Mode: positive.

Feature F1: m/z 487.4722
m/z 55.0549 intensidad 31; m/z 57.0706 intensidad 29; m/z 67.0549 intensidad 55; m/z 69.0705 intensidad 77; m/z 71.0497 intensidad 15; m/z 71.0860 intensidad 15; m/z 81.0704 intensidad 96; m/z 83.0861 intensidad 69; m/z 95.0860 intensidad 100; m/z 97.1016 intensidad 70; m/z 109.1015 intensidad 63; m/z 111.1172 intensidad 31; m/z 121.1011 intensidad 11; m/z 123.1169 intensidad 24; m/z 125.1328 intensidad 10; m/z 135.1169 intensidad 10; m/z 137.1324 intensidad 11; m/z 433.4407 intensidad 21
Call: Ion C30H63O4+, likely [M+H]+ of C30H62O4; structure open. Likely class: Fatty Acyls. Estimated probability 0.96. Retention time: 759 s.
Structure candidates for C30H62O4 [M+H]+, most likely first: triacontane-1,3,27,29-tetrol, CC(O)CC(O)CCCCCCCCCCCCCCCCCCCCCCCC(O)CCO, p=0.26; none of these, p=0.74
Annotated peaks: m/z 433.4407 C30H57O+ (3 H2O lost); m/z 137.1324 C10H17+; m/z 135.1169 C10H15+; m/z 125.1328 C9H17+; m/z 123.1169 C9H15+; m/z 121.1011 C9H13+; m/z 111.1172 C8H15+; m/z 109.1015 C8H13+; m/z 97.1016 C7H13+; m/z 95.0860 C7H11+; m/z 83.0861 C6H11+; m/z 81.0704 C6H9+; m/z 71.0860 C5H11+; m/z 71.0497 C4H7O+; m/z 69.0705 C5H9+; m/z 67.0549 C5H7+; m/z 57.0706 C4H9+; m/z 55.0549 C4H7+

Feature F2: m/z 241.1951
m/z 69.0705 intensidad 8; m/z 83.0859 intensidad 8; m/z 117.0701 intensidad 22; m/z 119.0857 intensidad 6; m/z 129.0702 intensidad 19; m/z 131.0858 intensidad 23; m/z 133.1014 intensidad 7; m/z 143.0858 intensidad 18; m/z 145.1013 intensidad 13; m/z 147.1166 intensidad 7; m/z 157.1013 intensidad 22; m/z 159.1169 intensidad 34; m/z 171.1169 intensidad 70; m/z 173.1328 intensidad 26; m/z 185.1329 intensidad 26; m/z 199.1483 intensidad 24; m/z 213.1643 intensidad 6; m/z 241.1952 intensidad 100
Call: Ion formula C18H25+; adduct and structure open. Estimated probability 1.00. Retention time: 760 s.
Annotated peaks: m/z 241.1952 C18H25+ precursor; m/z 213.1643 C16H21+ (C2H4 lost); m/z 199.1483 C15H19+ (C3H6 lost); m/z 185.1329 C14H17+ (C4H8 lost); m/z 173.1328 C13H17+ (C5H8 lost); m/z 171.1169 C13H15+ (C5H10 lost); m/z 159.1169 C12H15+ (C6H10 lost); m/z 157.1013 C12H13+ (C6H12 lost); m/z 147.1166 C11H15+ (C7H10 lost); m/z 145.1013 C11H13+ (C7H12 lost); m/z 143.0858 C11H11+ (C7H14 lost); m/z 133.1014 C10H13+; m/z 131.0858 C10H11+; m/z 129.0702 C10H9+; m/z 119.0857 C9H11+; m/z 117.0701 C9H9+; m/z 83.0859 C6H11+; m/z 69.0705 C5H9+

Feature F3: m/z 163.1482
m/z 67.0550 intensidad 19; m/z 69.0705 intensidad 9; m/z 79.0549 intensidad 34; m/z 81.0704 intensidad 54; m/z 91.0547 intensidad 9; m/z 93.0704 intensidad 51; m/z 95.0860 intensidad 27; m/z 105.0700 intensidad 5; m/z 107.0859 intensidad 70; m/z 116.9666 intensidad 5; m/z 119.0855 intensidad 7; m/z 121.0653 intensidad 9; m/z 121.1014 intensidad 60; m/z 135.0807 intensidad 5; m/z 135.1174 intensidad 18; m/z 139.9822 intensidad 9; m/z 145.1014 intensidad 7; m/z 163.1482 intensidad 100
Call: Ion formula C12H19+; adduct and structure open. Estimated probability 1.00. Retention time: 760 s.
Annotated peaks: m/z 163.1482 C12H19+ precursor; m/z 135.1174 C10H15+ (C2H4 lost); m/z 121.1014 C9H13+ (C3H6 lost); m/z 119.0855 C9H11+ (C3H8 lost); m/z 107.0859 C8H11+ (C4H8 lost); m/z 105.0700 C8H9+ (C4H10 lost); m/z 95.0860 C7H11+ (C5H8 lost); m/z 93.0704 C7H9+ (C5H10 lost); m/z 91.0547 C7H7+ (C5H12 lost); m/z 81.0704 C6H9+ (C6H10 lost); m/z 79.0549 C6H7+ (C6H12 lost); m/z 69.0705 C5H9+ (C7H10 lost); m/z 67.0550 C5H7+ (C7H12 lost)

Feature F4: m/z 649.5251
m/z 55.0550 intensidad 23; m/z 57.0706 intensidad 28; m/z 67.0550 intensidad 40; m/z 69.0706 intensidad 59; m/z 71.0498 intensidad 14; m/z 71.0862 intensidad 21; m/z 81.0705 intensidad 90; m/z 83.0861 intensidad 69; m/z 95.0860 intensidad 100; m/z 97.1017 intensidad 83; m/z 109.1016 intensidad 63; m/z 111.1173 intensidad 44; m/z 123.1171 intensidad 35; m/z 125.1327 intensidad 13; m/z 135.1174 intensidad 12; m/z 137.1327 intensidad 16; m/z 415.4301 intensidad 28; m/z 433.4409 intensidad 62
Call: Ion C36H73O9+, likely [M+H]+ of C36H72O9; structure open. Estimated probability 0.95. Retention time: 762 s.
Structure candidates for C36H72O9 [M+H]+, most likely first: 1-(O-glucopyranosyl)-(1,3R,27S,29R)-triacontanetetrol, CC(O)CC(O)CCCCCCCCCCCCCCCCCCCCCCCC(O)CCOC1OC(CO)C(O)C(O)C1O, p=0.48; none of these, p=0.52
Annotated peaks: m/z 137.1327 C10H17+; m/z 135.1174 C10H15+; m/z 125.1327 C9H17+; m/z 123.1171 C9H15+; m/z 111.1173 C8H15+; m/z 109.1016 C8H13+; m/z 97.1017 C7H13+; m/z 95.0860 C7H11+; m/z 83.0861 C6H11+; m/z 81.0705 C6H9+; m/z 71.0862 C5H11+; m/z 71.0498 C4H7O+; m/z 69.0706 C5H9+; m/z 67.0550 C5H7+; m/z 57.0706 C4H9+; m/z 55.0550 C4H7+

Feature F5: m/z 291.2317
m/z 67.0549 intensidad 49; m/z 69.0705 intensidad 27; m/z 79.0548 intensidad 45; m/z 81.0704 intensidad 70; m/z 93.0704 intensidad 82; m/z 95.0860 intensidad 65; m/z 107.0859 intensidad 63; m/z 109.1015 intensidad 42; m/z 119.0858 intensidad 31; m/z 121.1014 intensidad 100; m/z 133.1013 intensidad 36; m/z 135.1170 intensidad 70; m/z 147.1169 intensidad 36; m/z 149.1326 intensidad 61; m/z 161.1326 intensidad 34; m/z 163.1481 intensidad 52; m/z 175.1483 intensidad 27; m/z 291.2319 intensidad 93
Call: Ion formula C19H31O2+; adduct and structure open. Estimated probability 1.00. Retention time: 763 s.
Annotated peaks: m/z 291.2319 C19H31O2+ precursor; m/z 175.1483 C13H19+; m/z 163.1481 C12H19+; m/z 161.1326 C12H17+; m/z 149.1326 C11H17+; m/z 147.1169 C11H15+; m/z 135.1170 C10H15+; m/z 133.1013 C10H13+; m/z 121.1014 C9H13+; m/z 119.0858 C9H11+; m/z 109.1015 C8H13+; m/z 107.0859 C8H11+; m/z 95.0860 C7H11+; m/z 93.0704 C7H9+; m/z 81.0704 C6H9+; m/z 79.0548 C6H7+; m/z 69.0705 C5H9+; m/z 67.0549 C5H7+

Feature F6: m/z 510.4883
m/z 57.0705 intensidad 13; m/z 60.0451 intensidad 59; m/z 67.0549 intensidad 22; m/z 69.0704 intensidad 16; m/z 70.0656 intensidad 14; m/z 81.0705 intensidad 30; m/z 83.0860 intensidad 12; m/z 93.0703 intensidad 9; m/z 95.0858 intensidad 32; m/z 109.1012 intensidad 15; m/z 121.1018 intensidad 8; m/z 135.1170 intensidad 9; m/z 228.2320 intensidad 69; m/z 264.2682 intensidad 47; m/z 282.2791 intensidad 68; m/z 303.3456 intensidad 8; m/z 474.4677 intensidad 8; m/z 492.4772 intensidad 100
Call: ceramide; Cer 18:1;O2/14:0; C32H63NO3; [M+H]+. Double-bond positions are not determined. Retention time: 763 s.
Annotated peaks: m/z 492.4772 C32H62NO2+ (H2O lost); m/z 474.4677 C32H60NO+ (2 H2O lost); m/z 282.2791 C18H36NO+; m/z 228.2320 C14H30NO+; m/z 135.1170 C10H15+; m/z 121.1018 C9H13+; m/z 109.1012 C8H13+; m/z 95.0858 C7H11+; m/z 93.0703 C7H9+; m/z 83.0860 C6H11+; m/z 81.0705 C6H9+; m/z 70.0656 C4H8N+; m/z 69.0704 C5H9+; m/z 67.0549 C5H7+; m/z 60.0451 C2H6NO+; m/z 57.0705 C4H9+

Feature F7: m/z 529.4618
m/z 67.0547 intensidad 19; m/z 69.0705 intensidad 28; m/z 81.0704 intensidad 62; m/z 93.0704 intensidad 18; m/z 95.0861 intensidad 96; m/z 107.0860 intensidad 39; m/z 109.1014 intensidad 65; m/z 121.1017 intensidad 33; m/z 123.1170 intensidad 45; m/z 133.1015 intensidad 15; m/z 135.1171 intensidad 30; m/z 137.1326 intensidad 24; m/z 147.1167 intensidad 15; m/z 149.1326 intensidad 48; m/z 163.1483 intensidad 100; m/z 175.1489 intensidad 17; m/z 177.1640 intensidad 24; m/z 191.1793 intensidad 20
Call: Ion formula C35H61O3+; adduct and structure open. Likely class: Prenol lipids. Estimated probability 0.99. Retention time: 788 s.
Annotated peaks: m/z 191.1793 C14H23+; m/z 177.1640 C13H21+; m/z 175.1489 C13H19+; m/z 163.1483 C12H19+; m/z 149.1326 C11H17+; m/z 147.1167 C11H15+; m/z 137.1326 C10H17+; m/z 135.1171 C10H15+; m/z 133.1015 C10H13+; m/z 123.1170 C9H15+; m/z 121.1017 C9H13+; m/z 109.1014 C8H13+; m/z 107.0860 C8H11+; m/z 95.0861 C7H11+; m/z 93.0704 C7H9+; m/z 81.0704 C6H9+; m/z 69.0705 C5H9+; m/z 67.0547 C5H7+

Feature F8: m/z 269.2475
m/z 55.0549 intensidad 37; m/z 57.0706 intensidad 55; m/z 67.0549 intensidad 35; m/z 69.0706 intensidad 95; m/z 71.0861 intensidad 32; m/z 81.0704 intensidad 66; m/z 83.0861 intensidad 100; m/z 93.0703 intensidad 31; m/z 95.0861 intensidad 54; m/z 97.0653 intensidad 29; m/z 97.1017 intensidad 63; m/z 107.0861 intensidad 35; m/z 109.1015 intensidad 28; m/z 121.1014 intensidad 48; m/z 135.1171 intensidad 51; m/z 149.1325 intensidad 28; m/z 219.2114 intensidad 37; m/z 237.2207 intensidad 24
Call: Ion formula C17H33O2+; adduct and structure open. Likely class: Fatty Acyls. Estimated probability 1.00. Retention time: 794 s.
Structure candidates for C17H34O3 [M+H-H2O]+, most likely first: methyl 7-hydroxyhexadecanoate, CCCCCCCCCC(O)CCCCCC(=O)OC, p=0.07; methyl 10-hydroxyhexadecanoate, CCCCCCC(O)CCCCCCCCC(=O)OC, p=0.07; methyl 8-hydroxyhexadecanoate, CCCCCCCCC(O)CCCCCCC(=O)OC, p=0.06; methyl 6-hydroxyhexadecanoate, CCCCCCCCCCC(O)CCCCC(=O)OC, p=0.05; methyl 9-hydroxyhexadecanoate, CCCCCCCC(O)CCCCCCCC(=O)OC, p=0.03; none of these, p=0.72
Annotated peaks: m/z 219.2114 C16H27+ (CH6O2 lost); m/z 135.1171 C10H15+; m/z 121.1014 C9H13+; m/z 109.1015 C8H13+; m/z 107.0861 C8H11+; m/z 97.1017 C7H13+; m/z 97.0653 C6H9O+; m/z 95.0861 C7H11+; m/z 93.0703 C7H9+; m/z 83.0861 C6H11+; m/z 81.0704 C6H9+; m/z 71.0861 C5H11+; m/z 69.0706 C5H9+; m/z 67.0549 C5H7+; m/z 57.0706 C4H9+; m/z 55.0549 C4H7+

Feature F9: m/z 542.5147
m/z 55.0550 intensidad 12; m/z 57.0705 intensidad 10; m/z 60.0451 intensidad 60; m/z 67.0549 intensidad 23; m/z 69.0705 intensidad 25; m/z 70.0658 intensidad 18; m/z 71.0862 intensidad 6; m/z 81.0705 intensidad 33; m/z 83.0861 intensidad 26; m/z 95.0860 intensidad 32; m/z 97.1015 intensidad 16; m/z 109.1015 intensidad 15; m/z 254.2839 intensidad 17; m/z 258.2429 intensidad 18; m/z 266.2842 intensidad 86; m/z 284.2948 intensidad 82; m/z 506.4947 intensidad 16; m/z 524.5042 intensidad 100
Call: Ion C33H68NO4+, likely [M+H]+ of C33H67NO4; structure open. Estimated probability 0.95. Retention time: 797 s.
Annotated peaks: m/z 524.5042 C33H66NO3+ (H2O lost); m/z 506.4947 C33H64NO2+ (2 H2O lost); m/z 284.2948 C18H38NO+; m/z 266.2842 C18H36N+; m/z 258.2429 C15H32NO2+; m/z 109.1015 C8H13+; m/z 97.1015 C7H13+; m/z 95.0860 C7H11+; m/z 83.0861 C6H11+; m/z 81.0705 C6H9+; m/z 71.0862 C5H11+; m/z 70.0658 C4H8N+; m/z 69.0705 C5H9+; m/z 67.0549 C5H7+; m/z 60.0451 C2H6NO+; m/z 57.0705 C4H9+; m/z 55.0550 C4H7+

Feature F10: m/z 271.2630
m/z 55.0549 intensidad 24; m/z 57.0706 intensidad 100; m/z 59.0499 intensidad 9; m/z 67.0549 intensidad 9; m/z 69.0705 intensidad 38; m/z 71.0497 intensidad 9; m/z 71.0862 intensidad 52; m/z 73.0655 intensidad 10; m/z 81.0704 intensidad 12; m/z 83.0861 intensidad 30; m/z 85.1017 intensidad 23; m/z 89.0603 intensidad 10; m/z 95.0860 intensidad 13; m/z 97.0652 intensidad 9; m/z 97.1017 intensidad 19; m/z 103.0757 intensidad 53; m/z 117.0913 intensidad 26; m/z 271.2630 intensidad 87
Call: Ion C17H35O2+, likely [M+H]+ of C17H34O2; structure open. Estimated probability 0.99. Retention time: 842 s.
Structure candidates for C17H34O2 [M+H]+, most likely first: Methyl hexadecanoate, CCCCCCCCCCCCCCCC(=O)OC, p=0.38; none of these, p=0.62
Annotated peaks: m/z 271.2630 C17H35O2+ precursor; m/z 117.0913 C6H13O2+; m/z 103.0757 C5H11O2+; m/z 97.1017 C7H13+; m/z 97.0652 C6H9O+; m/z 95.0860 C7H11+; m/z 85.1017 C6H13+; m/z 83.0861 C6H11+; m/z 81.0704 C6H9+; m/z 73.0655 C4H9O+; m/z 71.0862 C5H11+; m/z 71.0497 C4H7O+; m/z 69.0705 C5H9+; m/z 67.0549 C5H7+; m/z 59.0499 C3H7O+; m/z 57.0706 C4H9+; m/z 55.0549 C4H7+

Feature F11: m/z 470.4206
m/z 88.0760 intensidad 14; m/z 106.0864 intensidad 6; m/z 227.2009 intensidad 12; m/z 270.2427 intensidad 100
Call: Ion formula C28H56NO4+; adduct and structure open. Estimated probability 1.00. Retention time: 852 s.
Annotated peaks: m/z 270.2427 C16H32NO2+; m/z 227.2009 C14H27O2+; m/z 106.0864 C4H12NO2+; m/z 88.0760 C4H10NO+

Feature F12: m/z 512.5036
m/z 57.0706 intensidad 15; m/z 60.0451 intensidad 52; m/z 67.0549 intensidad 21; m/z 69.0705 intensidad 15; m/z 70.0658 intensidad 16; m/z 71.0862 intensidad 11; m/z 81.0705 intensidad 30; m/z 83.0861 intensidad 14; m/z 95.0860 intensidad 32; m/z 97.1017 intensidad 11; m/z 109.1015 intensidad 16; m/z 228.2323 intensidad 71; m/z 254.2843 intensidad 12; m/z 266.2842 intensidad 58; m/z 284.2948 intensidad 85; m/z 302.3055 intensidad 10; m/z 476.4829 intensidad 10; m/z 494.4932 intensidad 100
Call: [M+H]+ of C32H65NO3. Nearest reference: Cer 32:0;O2; the fit is partial. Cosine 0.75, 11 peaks. Retention time: 873 s.
Annotated peaks: m/z 494.4932 C32H64NO2+ (H2O lost); m/z 476.4829 C32H62NO+ (2 H2O lost); m/z 302.3055 C18H40NO2+; m/z 284.2948 C18H38NO+; m/z 266.2842 C18H36N+; m/z 254.2843 C17H36N+; m/z 228.2323 C14H30NO+; m/z 109.1015 C8H13+; m/z 97.1017 C7H13+; m/z 95.0860 C7H11+

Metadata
Species named by the depositors: Cyanobacteria
Mass spectrometer: Q Exactive HF
Study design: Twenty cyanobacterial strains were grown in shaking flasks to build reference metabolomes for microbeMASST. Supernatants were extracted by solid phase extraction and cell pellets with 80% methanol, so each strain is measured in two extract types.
Material: cell pellet
Extract: 80% methanol
Setting: shaking flask culture
Title: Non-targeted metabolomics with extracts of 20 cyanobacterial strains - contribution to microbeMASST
